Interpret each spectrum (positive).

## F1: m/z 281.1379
Ion at 55.0550, int. 3
Ion at 57.0343, int. 12 [C3H5O+]
Ion at 61.0292, int. 10 [C2H5O2+]
Ion at 69.0342, int. 36 [C4H5O+]
Ion at 71.0498, int. 3
Ion at 81.0341, int. 6 [C5H5O+]
Ion at 83.0498, int. 12 [C5H7O+ (C10H14O4 lost)]
Ion at 85.0290, int. 14 [C4H5O2+ (C11H16O3 lost)]
Ion at 87.0446, int. 3
Ion at 91.0395, int. 9 [C3H7O3+ (C12H14O2 lost)]
Ion at 95.0861, int. 4
Ion at 107.0860, int. 55 [C8H11+ (C7H10O5 lost)]
Ion at 111.0444, int. 11 [C6H7O2+ (C9H14O3 lost)]
Ion at 119.0859, int. 7 [C9H11+ (C6H10O5 lost)]
Ion at 129.0548, int. 9 [C6H9O3+ (C9H12O2 lost)]
Ion at 135.0806, int. 100 [C9H11O+ (C6H10O4 lost)]
Ion at 147.0654, int. 6 [C6H11O4+ (C9H10O lost)]
Ion at 263.2011, int. 5
Assignment: Ion formula C15H21O5+; adduct and structure open. Elutes at 334 s.
Ranked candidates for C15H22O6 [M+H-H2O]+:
  27% Cc1ccc(C2OC(CO)C(O)C(C(O)CO)O2)cc1C
  9% Cc1ccc(C2OCC(O)C(C(O)C(O)CO)O2)cc1C
  7% Cc1ccc(C2OCC(O)C(C(O)C(O)CO)O2)c(C)c1
  57% not listed

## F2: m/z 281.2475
Ion at 55.0551, int. 29 [C4H7+]
Ion at 57.0707, int. 53 [C4H9+]
Ion at 67.0550, int. 58 [C5H7+]
Ion at 69.0706, int. 64 [C5H9+]
Ion at 71.0863, int. 57 [C5H11+]
Ion at 81.0705, int. 99 [C6H9+]
Ion at 83.0861, int. 72 [C6H11+ (C12H22O2 lost)]
Ion at 93.0704, int. 43 [C7H9+ (C11H24O2 lost)]
Ion at 95.0860, int. 100 [C7H11+ (C11H22O2 lost)]
Ion at 97.1016, int. 67 [C7H13+ (C11H20O2 lost)]
Ion at 107.0859, int. 43 [C8H11+ (C10H22O2 lost)]
Ion at 109.1015, int. 68 [C8H13+ (C10H20O2 lost)]
Ion at 121.1014, int. 43 [C9H13+ (C9H20O2 lost)]
Ion at 123.1173, int. 30 [C9H15+ (C9H18O2 lost)]
Ion at 133.1014, int. 39 [C10H13+ (C8H20O2 lost)]
Ion at 135.1170, int. 29 [C10H15+ (C8H18O2 lost)]
Ion at 147.1171, int. 27 [C11H15+ (C7H18O2 lost)]
Ion at 245.2262, int. 28
Assignment: Ion formula C18H33O2+; adduct and structure open. Elutes at 359 s.

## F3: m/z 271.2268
Ion at 67.0549, int. 22 [C5H7+]
Ion at 69.0706, int. 44 [C5H9+]
Ion at 71.0499, int. 10 [C4H7O+]
Ion at 81.0705, int. 70 [C6H9+ (C10H22O3 lost)]
Ion at 83.0861, int. 52 [C6H11+ (C10H20O3 lost)]
Ion at 93.0704, int. 10 [C7H9+ (C9H22O3 lost)]
Ion at 95.0860, int. 100 [C7H11+ (C9H20O3 lost)]
Ion at 97.1018, int. 33 [C7H13+ (C9H18O3 lost)]
Ion at 109.1016, int. 69 [C8H13+ (C8H18O3 lost)]
Ion at 111.1174, int. 20 [C8H15+ (C8H16O3 lost)]
Ion at 121.1017, int. 18 [C9H13+ (C7H18O3 lost)]
Ion at 123.1171, int. 26 [C9H15+ (C7H16O3 lost)]
Ion at 135.1172, int. 25 [C10H15+ (C6H16O3 lost)]
Ion at 137.1327, int. 12 [C10H17+ (C6H14O3 lost)]
Ion at 207.2109, int. 13
Ion at 217.1956, int. 12 [C16H25+ (3 H2O lost)]
Ion at 235.2055, int. 14
Ion at 271.2274, int. 25 [C16H31O3+ (precursor)]
Assignment: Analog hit: FA 18:2;O | [M+H]+ | delta -26.0157 | -C2H2. (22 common, 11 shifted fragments) Ion C16H31O3+, neutral C16H30O3. Probably C2H2 fewer; the site is not known. The scaffold is a hypothesis. Elutes at 375 s.

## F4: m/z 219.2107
Ion at 55.0549, int. 7 [C4H7+ (C12H20 lost)]
Ion at 67.0550, int. 15 [C5H7+ (C11H20 lost)]
Ion at 69.0706, int. 10 [C5H9+ (C11H18 lost)]
Ion at 79.0548, int. 15 [C6H7+ (C10H20 lost)]
Ion at 81.0705, int. 29 [C6H9+ (C10H18 lost)]
Ion at 83.0862, int. 10 [C6H11+ (C10H16 lost)]
Ion at 93.0704, int. 30 [C7H9+ (C9H18 lost)]
Ion at 95.0860, int. 31 [C7H11+ (C9H16 lost)]
Ion at 107.0859, int. 33 [C8H11+ (C8H16 lost)]
Ion at 109.1015, int. 18 [C8H13+ (C8H14 lost)]
Ion at 121.1015, int. 45 [C9H13+ (C7H14 lost)]
Ion at 123.1170, int. 12 [C9H15+ (C7H12 lost)]
Ion at 135.1170, int. 49 [C10H15+ (C6H12 lost)]
Ion at 137.1324, int. 10 [C10H17+ (C6H10 lost)]
Ion at 149.1325, int. 44 [C11H17+ (C5H10 lost)]
Ion at 163.1481, int. 31 [C12H19+ (C4H8 lost)]
Ion at 177.1637, int. 8 [C13H21+ (C3H6 lost)]
Ion at 219.2109, int. 100 [C16H27+ (precursor)]
Assignment: Ion formula C16H27+; adduct and structure open. Elutes at 365 s.

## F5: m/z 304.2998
Ion at 58.0659, int. 20 [C3H8N+]
Ion at 69.0705, int. 1
Ion at 91.0548, int. 60 [C7H7+]
Ion at 106.9204, int. 1
Ion at 160.0949, int. 1
Ion at 163.1469, int. 1
Ion at 199.0628, int. 1
Ion at 212.2373, int. 31 [C14H30N+ (C7H8 lost)]
Ion at 217.0751, int. 1
Ion at 304.2999, int. 100 [C21H38N+ (precursor)]
Assignment: [M]+ of C21H38N: Benzododecinium, CCCCCCCCCCCC[N+](C)(C)Cc1ccccc1, or an isomer much like it. Likely class: Benzene and substituted derivatives. Elutes at 374 s.
Ranked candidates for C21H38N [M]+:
  97% Benzododecinium, CCCCCCCCCCCC[N+](C)(C)Cc1ccccc1
  3% not listed

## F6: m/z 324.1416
Ion at 81.0707, int. 23 [C6H9+]
Ion at 109.1029, int. 4
Ion at 115.0392, int. 8 [C5H7O3+]
Ion at 123.1170, int. 60 [C9H15+]
Ion at 155.0316, int. 100 [C5H8NaO4+ (C9H15NO2 lost)]
Ion at 277.1415, int. 72
Ion at 279.1221, int. 6 [C13H20NaO5+ (CH3NO lost)]
Ion at 324.1422, int. 31 [C14H23NNaO6+ (precursor)]
Assignment: Likely formula C14H23NO6 ([M+Na]+, ion C14H23NNaO6+). Likely class: Fatty Acyls. Elutes at 339 s.

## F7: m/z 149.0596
Ion at 65.0394, int. 4
Ion at 91.0549, int. 1
Ion at 93.0705, int. 5 [C7H9+ (C2O2 lost)]
Ion at 103.0546, int. 2
Ion at 107.0861, int. 2
Ion at 111.0445, int. 5 [C6H7O2+ (C3H2 lost)]
Ion at 121.0287, int. 100 [C7H5O2+ (C2H4 lost)]
Ion at 121.0650, int. 22 [C8H9O+ (CO lost)]
Ion at 149.0599, int. 20 [C9H9O2+ (precursor)]
Assignment: Ion formula C9H9O2+; adduct and structure open. Elutes at 335 s.

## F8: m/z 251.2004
Ion at 67.0550, int. 64 [C5H7+ (C11H20O2 lost)]
Ion at 69.0707, int. 19 [C5H9+ (C11H18O2 lost)]
Ion at 79.0549, int. 23 [C6H7+ (C10H20O2 lost)]
Ion at 81.0705, int. 94 [C6H9+ (C10H18O2 lost)]
Ion at 83.0862, int. 27 [C6H11+ (C10H16O2 lost)]
Ion at 93.0704, int. 41 [C7H9+ (C9H18O2 lost)]
Ion at 95.0861, int. 100 [C7H11+ (C9H16O2 lost)]
Ion at 97.0654, int. 37 [C6H9O+ (C10H18O lost)]
Ion at 107.0860, int. 34 [C8H11+ (C8H16O2 lost)]
Ion at 109.1015, int. 43 [C8H13+ (C8H14O2 lost)]
Ion at 111.0807, int. 17 [C7H11O+ (C9H16O lost)]
Ion at 121.1014, int. 62 [C9H13+ (C7H14O2 lost)]
Ion at 123.1173, int. 18 [C9H15+ (C7H12O2 lost)]
Ion at 133.1014, int. 40 [C10H13+ (C6H14O2 lost)]
Ion at 135.1170, int. 41 [C10H15+ (C6H12O2 lost)]
Ion at 215.1796, int. 26 [C16H23+ (2 H2O lost)]
Ion at 233.1904, int. 18 [C16H25O+ (H2O lost)]
Ion at 251.2006, int. 93 [C16H27O2+ (precursor)]
Assignment: Ion formula C16H27O2+; adduct and structure open. Likely class: Fatty Acyls. Elutes at 357 s.

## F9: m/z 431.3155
Ion at 81.0705, int. 15 [C6H9+]
Ion at 95.0862, int. 20 [C7H11+]
Ion at 97.0653, int. 100 [C6H9O+]
Ion at 107.0857, int. 11 [C8H11+]
Ion at 109.0653, int. 11 [C7H9O+]
Ion at 109.1016, int. 15 [C8H13+]
Ion at 121.0650, int. 12 [C8H9O+]
Ion at 121.1014, int. 13 [C9H13+]
Ion at 133.1012, int. 10 [C10H13+]
Ion at 135.1171, int. 10 [C10H15+]
Ion at 177.1276, int. 41 [C12H17O+]
Ion at 269.1901, int. 16
Ion at 297.2213, int. 15
Ion at 367.3013, int. 24 [C26H39O+ (CH2O2 + H2O lost)]
Ion at 377.2846, int. 16 [C27H37O+ (3 H2O lost)]
Ion at 395.2946, int. 82
Ion at 413.3052, int. 25
Ion at 431.3160, int. 44 [C27H43O4+ (precursor)]
Assignment: CC(CCCC(C)C1CCC2C3C(O)CC4=CC(=O)CCC4(C)C3CCC12C)C(=O)O; C27H42O4, [M+H]+. No standard was run. Likely class: Steroids and steroid derivatives. Elutes at 375 s.
Ranked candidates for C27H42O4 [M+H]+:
  94% CC(CCCC(C)C1CCC2C3C(O)CC4=CC(=O)CCC4(C)C3CCC12C)C(=O)O
  6% not listed

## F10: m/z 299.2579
Ion at 57.0707, int. 50 [C4H9+]
Ion at 67.0549, int. 38 [C5H7+]
Ion at 69.0707, int. 47 [C5H9+]
Ion at 71.0863, int. 56 [C5H11+]
Ion at 81.0706, int. 100 [C6H9+]
Ion at 83.0862, int. 55 [C6H11+]
Ion at 93.0704, int. 49 [C7H9+]
Ion at 95.0860, int. 92 [C7H11+]
Ion at 97.1016, int. 53 [C7H13+]
Ion at 107.0857, int. 39 [C8H11+ (C10H24O3 lost)]
Ion at 109.1015, int. 56 [C8H13+ (C10H22O3 lost)]
Ion at 119.0860, int. 41 [C9H11+ (C9H24O3 lost)]
Ion at 121.1018, int. 72 [C9H13+ (C9H22O3 lost)]
Ion at 133.1014, int. 63 [C10H13+ (C8H22O3 lost)]
Ion at 135.1169, int. 37 [C10H15+ (C8H20O3 lost)]
Ion at 147.1170, int. 43 [C11H15+ (C7H20O3 lost)]
Ion at 263.2014, int. 55
Ion at 281.1899, int. 65
Assignment: Tentative composition C18H35O3+. Elutes at 358 s.

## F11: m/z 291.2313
Ion at 67.0549, int. 43 [C5H7+]
Ion at 79.0549, int. 39 [C6H7+]
Ion at 81.0704, int. 31 [C6H9+]
Ion at 83.0861, int. 8 [C6H11+]
Ion at 91.0547, int. 18 [C7H7+]
Ion at 93.0704, int. 100 [C7H9+ (C12H22O2 lost)]
Ion at 95.0860, int. 25 [C7H11+ (C12H20O2 lost)]
Ion at 97.0654, int. 10 [C6H9O+ (C13H22O lost)]
Ion at 107.0860, int. 48 [C8H11+ (C11H20O2 lost)]
Ion at 109.1014, int. 14 [C8H13+ (C11H18O2 lost)]
Ion at 121.1014, int. 95 [C9H13+ (C10H18O2 lost)]
Ion at 133.1014, int. 12 [C10H13+ (C9H18O2 lost)]
Ion at 135.1169, int. 48 [C10H15+ (C9H16O2 lost)]
Ion at 149.1327, int. 15 [C11H17+ (C8H14O2 lost)]
Ion at 227.0955, int. 15
Ion at 245.1064, int. 13
Ion at 273.2213, int. 13
Ion at 291.2317, int. 98 [C19H31O2+ (precursor)]
Assignment: Ion formula C19H31O2+; adduct and structure open. Elutes at 335 s.

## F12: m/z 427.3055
Ion at 55.0551, int. 20 [C4H7+]
Ion at 57.0708, int. 33 [C4H9+]
Ion at 67.0550, int. 22 [C5H7+]
Ion at 69.0342, int. 100 [C4H5O+]
Ion at 69.0707, int. 41 [C5H9+]
Ion at 71.0863, int. 27 [C5H11+]
Ion at 81.0706, int. 50 [C6H9+]
Ion at 83.0497, int. 21 [C5H7O+]
Ion at 83.0861, int. 38 [C6H11+]
Ion at 95.0860, int. 43 [C7H11+]
Ion at 97.1018, int. 44 [C7H13+]
Ion at 109.1015, int. 24 [C8H13+]
Ion at 111.1173, int. 22 [C8H15+]
Ion at 123.1171, int. 22 [C9H15+]
Ion at 129.0548, int. 51 [C6H9O3+]
Ion at 147.1168, int. 16 [C11H15+]
Ion at 155.1432, int. 20 [C10H19O+]
Ion at 245.2262, int. 23
Assignment: Ion formula C24H43O6+; adduct and structure open. Likely class: Fatty Acyls. Elutes at 356 s.
Ranked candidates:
  9% CCCCCC=CCC=CCCCCCCCC(=O)OC(CO)C1OCC(O)C1O as [M+H]+
  4% CCCCCCC(O)CC=CCCCCCCCC(=O)OC(CO)C1OCC(O)C1O as [M+H-H2O]+
  87% not listed

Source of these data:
Species: Homo sapiens
Mass spectrometer: Q Exactive
Method: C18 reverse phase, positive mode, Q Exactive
Clinical group: healthy
Extract: methanol-water (4:1)
Material: cerebrospinal fluid
Dataset: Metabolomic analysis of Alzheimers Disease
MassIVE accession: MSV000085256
